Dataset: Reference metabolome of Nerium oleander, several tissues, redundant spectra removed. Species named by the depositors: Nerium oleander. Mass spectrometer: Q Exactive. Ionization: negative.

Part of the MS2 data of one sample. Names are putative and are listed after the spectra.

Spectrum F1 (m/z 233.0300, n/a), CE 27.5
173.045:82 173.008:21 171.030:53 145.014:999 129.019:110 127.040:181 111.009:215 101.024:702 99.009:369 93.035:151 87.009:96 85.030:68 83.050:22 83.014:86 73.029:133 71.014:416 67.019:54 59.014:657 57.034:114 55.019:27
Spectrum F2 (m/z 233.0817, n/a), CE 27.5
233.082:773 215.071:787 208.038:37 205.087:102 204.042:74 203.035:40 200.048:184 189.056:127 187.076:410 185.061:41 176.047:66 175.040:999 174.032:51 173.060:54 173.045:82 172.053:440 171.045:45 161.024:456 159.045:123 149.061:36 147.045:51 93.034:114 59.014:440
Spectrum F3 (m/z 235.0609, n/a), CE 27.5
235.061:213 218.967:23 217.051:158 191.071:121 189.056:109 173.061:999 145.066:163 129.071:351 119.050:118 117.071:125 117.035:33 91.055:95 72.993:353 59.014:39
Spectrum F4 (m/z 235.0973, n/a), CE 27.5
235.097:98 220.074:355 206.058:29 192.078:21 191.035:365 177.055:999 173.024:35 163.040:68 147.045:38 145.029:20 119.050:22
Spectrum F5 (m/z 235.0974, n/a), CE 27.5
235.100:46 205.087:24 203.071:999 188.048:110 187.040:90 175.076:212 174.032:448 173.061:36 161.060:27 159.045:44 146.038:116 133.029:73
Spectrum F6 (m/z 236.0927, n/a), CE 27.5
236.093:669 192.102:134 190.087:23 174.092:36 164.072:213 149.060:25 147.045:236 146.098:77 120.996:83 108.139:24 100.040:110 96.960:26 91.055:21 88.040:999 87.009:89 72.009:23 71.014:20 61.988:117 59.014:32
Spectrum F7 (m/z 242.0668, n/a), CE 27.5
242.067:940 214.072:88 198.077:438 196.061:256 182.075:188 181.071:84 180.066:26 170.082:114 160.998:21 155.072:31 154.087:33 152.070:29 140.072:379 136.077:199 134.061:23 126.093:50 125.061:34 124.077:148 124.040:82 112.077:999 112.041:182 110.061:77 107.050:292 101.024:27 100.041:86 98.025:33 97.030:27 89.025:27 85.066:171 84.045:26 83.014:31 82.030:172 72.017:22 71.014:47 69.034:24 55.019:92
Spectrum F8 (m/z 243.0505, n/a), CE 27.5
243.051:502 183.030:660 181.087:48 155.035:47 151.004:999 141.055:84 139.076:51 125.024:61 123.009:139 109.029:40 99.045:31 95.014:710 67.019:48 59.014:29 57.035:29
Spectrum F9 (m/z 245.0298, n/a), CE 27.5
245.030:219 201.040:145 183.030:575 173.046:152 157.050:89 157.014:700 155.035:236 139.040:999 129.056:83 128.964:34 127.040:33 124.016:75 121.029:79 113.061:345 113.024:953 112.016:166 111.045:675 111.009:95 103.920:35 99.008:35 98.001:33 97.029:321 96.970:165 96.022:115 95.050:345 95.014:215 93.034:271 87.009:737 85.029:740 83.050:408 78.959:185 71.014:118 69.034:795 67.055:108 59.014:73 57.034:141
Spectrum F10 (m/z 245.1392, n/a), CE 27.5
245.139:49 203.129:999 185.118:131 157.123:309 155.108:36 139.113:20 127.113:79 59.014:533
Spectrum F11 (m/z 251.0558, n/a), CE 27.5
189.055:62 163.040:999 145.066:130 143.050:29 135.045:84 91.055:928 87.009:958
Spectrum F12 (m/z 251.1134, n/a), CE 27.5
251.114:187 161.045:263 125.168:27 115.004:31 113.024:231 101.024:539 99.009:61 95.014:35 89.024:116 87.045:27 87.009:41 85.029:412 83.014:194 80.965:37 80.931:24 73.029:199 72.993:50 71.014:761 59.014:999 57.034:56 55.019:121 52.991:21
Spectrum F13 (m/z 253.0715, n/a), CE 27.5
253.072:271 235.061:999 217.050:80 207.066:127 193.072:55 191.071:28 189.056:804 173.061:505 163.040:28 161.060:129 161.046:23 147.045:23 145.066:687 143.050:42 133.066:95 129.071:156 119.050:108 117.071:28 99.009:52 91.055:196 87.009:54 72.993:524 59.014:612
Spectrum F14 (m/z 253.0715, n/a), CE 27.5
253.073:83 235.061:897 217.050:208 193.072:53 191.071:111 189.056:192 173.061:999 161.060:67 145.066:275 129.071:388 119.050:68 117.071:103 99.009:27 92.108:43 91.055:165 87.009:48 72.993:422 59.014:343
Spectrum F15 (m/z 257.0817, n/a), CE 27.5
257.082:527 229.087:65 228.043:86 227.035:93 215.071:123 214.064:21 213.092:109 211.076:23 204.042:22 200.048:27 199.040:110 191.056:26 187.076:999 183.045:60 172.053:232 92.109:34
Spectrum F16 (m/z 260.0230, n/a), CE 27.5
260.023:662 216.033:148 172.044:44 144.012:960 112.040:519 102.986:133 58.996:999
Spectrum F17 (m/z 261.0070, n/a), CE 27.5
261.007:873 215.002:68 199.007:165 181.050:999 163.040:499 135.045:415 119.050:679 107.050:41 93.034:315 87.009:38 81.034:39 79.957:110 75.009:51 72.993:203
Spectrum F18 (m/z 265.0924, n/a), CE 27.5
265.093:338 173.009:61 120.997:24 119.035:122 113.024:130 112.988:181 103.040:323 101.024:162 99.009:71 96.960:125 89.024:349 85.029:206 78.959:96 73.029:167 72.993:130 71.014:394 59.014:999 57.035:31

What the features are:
F1 (233.0300): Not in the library, but it fragments like Ascorbic acid (O=C1OC(C(O)CO)C(O)=C1O) offset by +58.0055 = +C2H2O2. Ion C8H9O8-, neutral C8H10O8. The formula is firmer than the structure.
Fragment ions: 55.019: C3H3O- (loss of C5H6O7); 57.034: C3H5O- (loss of C5H4O7); 59.014: C2H3O2- (loss of C6H6O6); 67.019: C4H3O- (loss of C4H6O7); 71.014: C3H3O2- (loss of C5H6O6); 73.029: C3H5O2- (loss of C5H4O6); 83.014: C4H3O2- (loss of C4H6O6); 85.030: C4H5O2- (loss of C4H4O6); 87.009: C3H3O3- (loss of C5H6O5); 99.009: C4H3O3- (loss of C4H6O5); 101.024: C4H5O3- (loss of C4H4O5); 129.019: C5H5O4- (loss of C3H4O4); 145.014: C5H5O5- (loss of C3H4O3); 173.008: C6H5O6- (loss of C2H4O2)
F2 (233.0817): The ion is C13H13O4-. (p = 1.00).
Fragment ions: 59.014: C2H3O2- (loss of C11H10O2); 93.034: C6H5O- (loss of C7H8O3); 147.045: C9H7O2- (loss of C4H6O2); 159.045: C10H7O2- (loss of C3H6O2); 161.024: C9H5O3- (loss of C4H8O); 171.045: C11H7O2- (loss of C2H6O2); 172.053: C11H8O2-•; 173.060: C11H9O2- (loss of C2H4O2); 175.040: C10H7O3- (loss of C3H6O); 185.061: C12H9O2- (loss of CH4O2); 187.076: C12H11O2- (loss of CH2O2); 189.056: C11H9O3- (loss of C2H4O); 200.048: C12H8O3-•; 203.035: C11H7O4- (loss of C2H6); 205.087: C12H13O3- (loss of CO); 215.071: C13H11O3- (loss of H2O); 233.082: C13H13O4- (precursor)
F3 (235.0609): The ion is C12H11O5-.
Fragment ions: 72.993: C2HO3- (loss of C10H10O2); 91.055: C7H7- (loss of C5H4O5); 117.071: C9H9- (loss of C3H2O5); 119.050: C8H7O- (loss of C4H4O4); 129.071: C10H9- (loss of C2H2O5); 145.066: C10H9O- (loss of C2H2O4); 173.061: C11H9O2- (loss of CH2O3); 189.056: C11H9O3- (loss of CH2O2); 191.071: C11H11O3- (loss of CO2); 217.051: C12H9O4- (loss of H2O); 235.061: C12H11O5- (precursor)
F4 (235.0973): The ion is C13H15O4-.
Fragment ions: 163.040: C9H7O3- (loss of C4H8O); 177.055: C10H9O3- (loss of C3H6O); 191.035: C10H7O4- (loss of C3H8); 220.074: C12H12O4-•; 235.097: C13H15O4- (precursor)
F5 (235.0974): The ion is C13H15O4-.
Fragment ions: 133.029: C8H5O2- (loss of C5H10O2); 146.038: C9H6O2-•; 159.045: C10H7O2- (loss of C3H8O2); 174.032: C10H6O3-•; 175.076: C11H11O2- (loss of C2H4O2); 187.040: C11H7O3- (loss of C2H8O); 188.048: C11H8O3-•; 203.071: C12H11O3- (loss of CH4O); 235.100: C13H15O4- (precursor)
F6 (236.0927): The ion is C12H14NO4-. Likely class: Carboxylic acids and derivatives. (p = 1.00).
Fragment ions: 87.009: C3H3O3- (loss of C9H11NO); 88.040: C3H6NO2- (loss of C9H8O2); 100.040: C4H6NO2- (loss of C8H8O2); 146.098: C10H12N- (loss of C2H2O4); 147.045: C9H7O2- (loss of C3H7NO2); 164.072: C9H10NO2- (loss of C3H4O2); 192.102: C11H14NO2- (loss of CO2); 236.093: C12H14NO4- (precursor)
F7 (242.0668): The ion is C10H12NO6-. (p = 1.00).
Fragment ions: 55.019: C3H3O- (loss of C7H9NO5); 71.014: C3H3O2- (loss of C7H9NO4); 82.030: C4H4NO- (loss of C6H8O5); 85.066: C5H9O- (loss of C5H3NO5); 100.041: C4H6NO2- (loss of C6H6O4); 107.050: C7H7O- (loss of C3H5NO5); 110.061: C6H8NO- (loss of C4H4O5); 112.041: C5H6NO2- (loss of C5H6O4); 112.077: C6H10NO- (loss of C4H2O5); 124.040: C6H6NO2- (loss of C4H6O4); 124.077: C7H10NO- (loss of C3H2O5); 126.093: C7H12NO- (loss of C3O5); 136.077: C8H10NO- (loss of C2H2O5); 140.072: C7H10NO2- (loss of C3H2O4); 170.082: C8H12NO3- (loss of C2O3); 196.061: C9H10NO4- (loss of CH2O2); 198.077: C9H12NO4- (loss of CO2); 214.072: C9H12NO5- (loss of CO); 242.067: C10H12NO6- (precursor)
F8 (243.0505): The ion is C10H11O7-. (p = 0.98).
Fragment ions: 67.019: C4H3O- (loss of C6H8O6); 95.014: C5H3O2- (loss of C5H8O5); 109.029: C6H5O2- (loss of C4H6O5); 125.024: C6H5O3- (loss of C4H6O4); 141.055: C7H9O3- (loss of C3H2O4); 155.035: C7H7O4- (loss of C3H4O3); 183.030: C8H7O5- (loss of C2H4O2); 243.051: C10H11O7- (precursor)
F9 (245.0298): Ion C9H9O8-, likely [M-H]- of C9H10O8; structure open.
Fragment ions: 57.034: C3H5O- (loss of C6H4O7); 59.014: C2H3O2- (loss of C7H6O6); 67.055: C5H7- (loss of C4H2O8); 69.034: C4H5O- (loss of C5H4O7); 71.014: C3H3O2- (loss of C6H6O6); 83.050: C5H7O- (loss of C4H2O7); 85.029: C4H5O2- (loss of C5H4O6); 87.009: C3H3O3- (loss of C6H6O5); 93.034: C6H5O- (loss of C3H4O7); 95.014: C5H3O2- (loss of C4H6O6); 95.050: C6H7O- (loss of C3H2O7); 96.022: C5H4O2-•; 97.029: C5H5O2- (loss of C4H4O6); 111.009: C5H3O3- (loss of C4H6O5); 111.045: C6H7O2- (loss of C3H2O6); 112.016: C5H4O3-•; 113.024: C5H5O3- (loss of C4H4O5); 113.061: C6H9O2- (loss of C3O6); 121.029: C7H5O2- (loss of C2H4O6); 129.056: C6H9O3- (loss of C3O5); 139.040: C7H7O3- (loss of C2H2O5); 155.035: C7H7O4- (loss of C2H2O4); 157.014: C6H5O5- (loss of C3H4O3); 157.050: C7H9O4- (loss of C2O4); 173.046: C7H9O5- (loss of C2O3); 183.030: C8H7O5- (loss of CH2O3); 201.040: C8H9O6- (loss of CO2); 245.030: C9H9O8- (precursor)
F10 (245.1392): The ion is C12H21O5-. (p = 1.00).
Fragment ions: 59.014: C2H3O2- (loss of C10H18O3); 127.113: C8H15O- (loss of C4H6O4); 157.123: C9H17O2- (loss of C3H4O3); 185.118: C10H17O3- (loss of C2H4O2); 203.129: C10H19O4- (loss of C2H2O); 245.139: C12H21O5- (precursor)
F11 (251.0558): The ion is C12H11O6-. (p = 1.00).
Fragment ions: 87.009: C3H3O3- (loss of C9H8O3); 91.055: C7H7- (loss of C5H4O6); 135.045: C8H7O2- (loss of C4H4O4); 145.066: C10H9O- (loss of C2H2O5); 163.040: C9H7O3- (loss of C3H4O3); 189.055: C11H9O3- (loss of CH2O3)
F12 (251.1134): The ion is C10H19O7-.
Fragment ions: 55.019: C3H3O- (loss of C7H16O6); 57.034: C3H5O- (loss of C7H14O6); 59.014: C2H3O2- (loss of C8H16O5); 71.014: C3H3O2- (loss of C7H16O5); 72.993: C2HO3- (loss of C8H18O4); 73.029: C3H5O2- (loss of C7H14O5); 83.014: C4H3O2- (loss of C6H16O5); 85.029: C4H5O2- (loss of C6H14O5); 87.009: C3H3O3- (loss of C7H16O4); 89.024: C3H5O3- (loss of C7H14O4); 99.009: C4H3O3- (loss of C6H16O4); 101.024: C4H5O3- (loss of C6H14O4); 113.024: C5H5O3- (loss of C5H14O4); 161.045: C6H9O5- (loss of C4H10O2); 251.114: C10H19O7- (precursor)
F13 (253.0715): The ion is C12H13O6-.
Fragment ions: 59.014: C2H3O2- (loss of C10H10O4); 72.993: C2HO3- (loss of C10H12O3); 87.009: C3H3O3- (loss of C9H10O3); 91.055: C7H7- (loss of C5H6O6); 99.009: C4H3O3- (loss of C8H10O3); 119.050: C8H7O- (loss of C4H6O5); 129.071: C10H9- (loss of C2H4O6); 133.066: C9H9O- (loss of C3H4O5); 143.050: C10H7O- (loss of C2H6O5); 145.066: C10H9O- (loss of C2H4O5); 161.060: C10H9O2- (loss of C2H4O4); 173.061: C11H9O2- (loss of CH4O4); 189.056: C11H9O3- (loss of CH2O2 + H2O); 207.066: C11H11O4- (loss of CH2O2); 217.050: C12H9O4- (loss of 2 H2O); 235.061: C12H11O5- (loss of H2O); 253.072: C12H13O6- (precursor)
F14 (253.0715): The ion is C12H13O6-.
Fragment ions: 59.014: C2H3O2- (loss of C10H10O4); 72.993: C2HO3- (loss of C10H12O3); 87.009: C3H3O3- (loss of C9H10O3); 91.055: C7H7- (loss of C5H6O6); 117.071: C9H9- (loss of C3H4O6); 119.050: C8H7O- (loss of C4H6O5); 129.071: C10H9- (loss of C2H4O6); 145.066: C10H9O- (loss of C2H4O5); 161.060: C10H9O2- (loss of C2H4O4); 173.061: C11H9O2- (loss of CH4O4); 189.056: C11H9O3- (loss of CH2O2 + H2O); 191.071: C11H11O3- (loss of CH2O3); 217.050: C12H9O4- (loss of 2 H2O); 235.061: C12H11O5- (loss of H2O); 253.073: C12H13O6- (precursor)
F15 (257.0817): Ion C15H13O4-, likely [M-H]- of C15H14O4; structure open.
Fragment ions: 172.053: C11H8O2-•; 183.045: C12H7O2- (loss of C3H6O2); 187.076: C12H11O2- (loss of C3H2O2); 199.040: C12H7O3- (loss of C3H6O); 213.092: C14H13O2- (loss of CO2); 215.071: C13H11O3- (loss of C2H2O); 227.035: C13H7O4- (loss of C2H6); 229.087: C14H13O3- (loss of CO); 257.082: C15H13O4- (precursor)
F16 (260.0230): Formula only (level 4): C9H11NO6S, [M-H]-.
Fragment ions: 58.996: C2H3S-; 102.986: C3H3O2S- (loss of C6H7NO4); 112.040: C5H6NO2- (loss of C4H4O4S); 144.012: C5H6NO2S- (loss of C4H4O4); 172.044: C7H10NO2S- (loss of C2O4); 216.033: C8H10NO4S- (loss of CO2); 260.023: C9H10NO6S- (precursor)
F17 (261.0070): The ion is C9H9O7S-. (p = 1.00).
Fragment ions: 72.993: C2HO3- (loss of C7H8O4S); 75.009: C2H3O3- (loss of C7H6O4S); 93.034: C6H5O- (loss of C3H4O6S); 107.050: C7H7O- (loss of C2H2O6S); 119.050: C8H7O- (loss of CH2O6S); 135.045: C8H7O2- (loss of CH2O5S); 163.040: C9H7O3- (loss of H2O4S); 181.050: C9H9O4- (loss of SO3); 199.007: C8H7O4S- (loss of CH2O3); 215.002: C8H7O5S- (loss of CH2O2); 261.007: C9H9O7S- (precursor)
F18 (265.0924): Ion C10H17O8-, likely [M-H]- of C10H18O8; structure open.
Candidates for C10H18O8 [M-H]-, with the chance of each: CC(C)(OC1OC(CO)C(O)C(O)C1O)C(=O)O, p=0.23; other, p=0.77
Fragment ions: 59.014: C2H3O2-; 71.014: C3H3O2- (loss of C7H14O6); 72.993: C2HO3- (loss of C8H16O5); 73.029: C3H5O2- (loss of C7H12O6); 85.029: C4H5O2- (loss of C6H12O6); 89.024: C3H5O3- (loss of C7H12O5); 99.009: C4H3O3- (loss of C6H14O5); 101.024: C4H5O3- (loss of C6H12O5); 103.040: C4H7O3- (loss of C6H10O5); 112.988: C4HO4- (loss of C6H16O4); 113.024: C5H5O3- (loss of C5H12O5); 119.035: C4H7O4- (loss of C6H10O4); 265.093: C10H17O8- (precursor)
